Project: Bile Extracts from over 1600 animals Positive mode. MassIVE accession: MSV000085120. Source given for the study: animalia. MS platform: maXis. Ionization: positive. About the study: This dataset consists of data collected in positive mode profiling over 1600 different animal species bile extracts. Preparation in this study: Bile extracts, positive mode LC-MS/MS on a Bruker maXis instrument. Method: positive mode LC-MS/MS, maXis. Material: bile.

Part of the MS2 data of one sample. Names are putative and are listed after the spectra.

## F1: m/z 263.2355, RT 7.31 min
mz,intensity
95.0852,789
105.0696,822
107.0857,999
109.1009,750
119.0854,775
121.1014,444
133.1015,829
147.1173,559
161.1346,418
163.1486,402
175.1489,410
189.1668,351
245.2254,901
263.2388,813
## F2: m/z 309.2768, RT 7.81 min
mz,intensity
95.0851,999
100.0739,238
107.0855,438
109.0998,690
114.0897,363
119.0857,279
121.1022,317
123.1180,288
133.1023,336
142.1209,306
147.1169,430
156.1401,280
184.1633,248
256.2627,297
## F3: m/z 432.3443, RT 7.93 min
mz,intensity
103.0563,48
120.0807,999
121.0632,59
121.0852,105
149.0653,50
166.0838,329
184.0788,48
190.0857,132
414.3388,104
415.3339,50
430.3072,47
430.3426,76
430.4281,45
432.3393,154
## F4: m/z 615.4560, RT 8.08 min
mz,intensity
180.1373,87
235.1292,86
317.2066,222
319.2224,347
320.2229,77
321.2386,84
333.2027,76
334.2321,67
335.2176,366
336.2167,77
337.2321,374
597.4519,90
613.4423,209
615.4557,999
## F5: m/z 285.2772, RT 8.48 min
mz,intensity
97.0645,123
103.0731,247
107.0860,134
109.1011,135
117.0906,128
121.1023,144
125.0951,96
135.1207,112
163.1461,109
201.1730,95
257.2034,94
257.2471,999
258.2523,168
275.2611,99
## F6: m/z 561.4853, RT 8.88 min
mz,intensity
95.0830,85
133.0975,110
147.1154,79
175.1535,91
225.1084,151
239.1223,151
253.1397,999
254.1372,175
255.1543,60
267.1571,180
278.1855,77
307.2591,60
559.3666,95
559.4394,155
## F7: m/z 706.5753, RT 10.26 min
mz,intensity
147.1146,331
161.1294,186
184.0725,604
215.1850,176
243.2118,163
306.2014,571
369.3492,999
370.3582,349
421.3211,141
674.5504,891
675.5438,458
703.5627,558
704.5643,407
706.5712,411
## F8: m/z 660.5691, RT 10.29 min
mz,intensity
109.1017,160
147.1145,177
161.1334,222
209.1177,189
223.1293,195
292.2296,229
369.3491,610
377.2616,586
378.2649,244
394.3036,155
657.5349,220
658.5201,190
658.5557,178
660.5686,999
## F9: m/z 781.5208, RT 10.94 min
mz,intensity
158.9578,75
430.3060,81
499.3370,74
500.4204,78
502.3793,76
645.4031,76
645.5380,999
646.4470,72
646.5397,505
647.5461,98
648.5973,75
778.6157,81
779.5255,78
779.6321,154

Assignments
F1 (263.2355): The ion is C18H31O+.
Peak assignments: 95.0852: C7H11+; 105.0696: C8H9+; 107.0857: C8H11+; 109.1009: C8H13+; 119.0854: C9H11+; 121.1014: C9H13+; 133.1015: C10H13+; 147.1173: C11H15+; 163.1486: C12H19+; 175.1489: C13H19+; 245.2254: C18H29+; 263.2388: C18H31O+ precursor
F2 (309.2768): The ion is C20H37O2+.
Peak assignments: 95.0851: C7H11+; 107.0855: C8H11+; 109.0998: C8H13+; 119.0857: C9H11+; 121.1022: C9H13+; 123.1180: C9H15+; 133.1023: C10H13+; 147.1169: C11H15+
F3 (432.3443): The ion is C27H46NO3+.
Peak assignments: 120.0807: C8H10N+; 121.0632: C8H9O+; 190.0857: C11H12NO2+; 414.3388: C27H44NO2+
F4 (615.4560): The ion is C36H64NaO6+.
Peak assignments: 235.1292: C12H20NaO3+; 317.2066: C18H30NaO3+; 319.2224: C18H32NaO3+; 321.2386: C18H34NaO3+; 335.2176: C18H32NaO4+; 337.2321: C18H34NaO4+; 597.4519: C36H62NaO5+; 615.4557: C36H64NaO6+ precursor
F5 (285.2772): The ion is C18H37O2+. Likely class: Fatty Acyls.
Peak assignments: 97.0645: C6H9O+; 107.0860: C8H11+; 109.1011: C8H13+; 117.0906: C6H13O2+; 121.1023: C9H13+; 125.0951: C8H13O+; 257.2471: C16H33O2+
F6 (561.4853): The ion is C34H66NaO4+. Another ion of the same compound would help confirm this.
Peak assignments: 225.1084: C10H18NaO4+; 253.1397: C12H22NaO4+; 255.1543: C12H24NaO4+; 307.2591: C18H36NaO2+
F7 (706.5753): [M+H]+ of PC O-31:0, C39H80NO7P (rule-based lipid annotation).
Peak assignments: 184.0725: C5H15NO4P+; 243.2118: C18H27+; 369.3492: C27H45+; 674.5504: C38H77NO6P+
F8 (660.5691): The ion is best explained as C45H74NO2+.
Peak assignments: 109.1017: C8H13+; 161.1334: C12H17+; 369.3491: C27H45+; 660.5686: C45H74NO2+ precursor
F9 (781.5208): The ion is C42H79KO8P+. Another ion of the same compound would help confirm this.
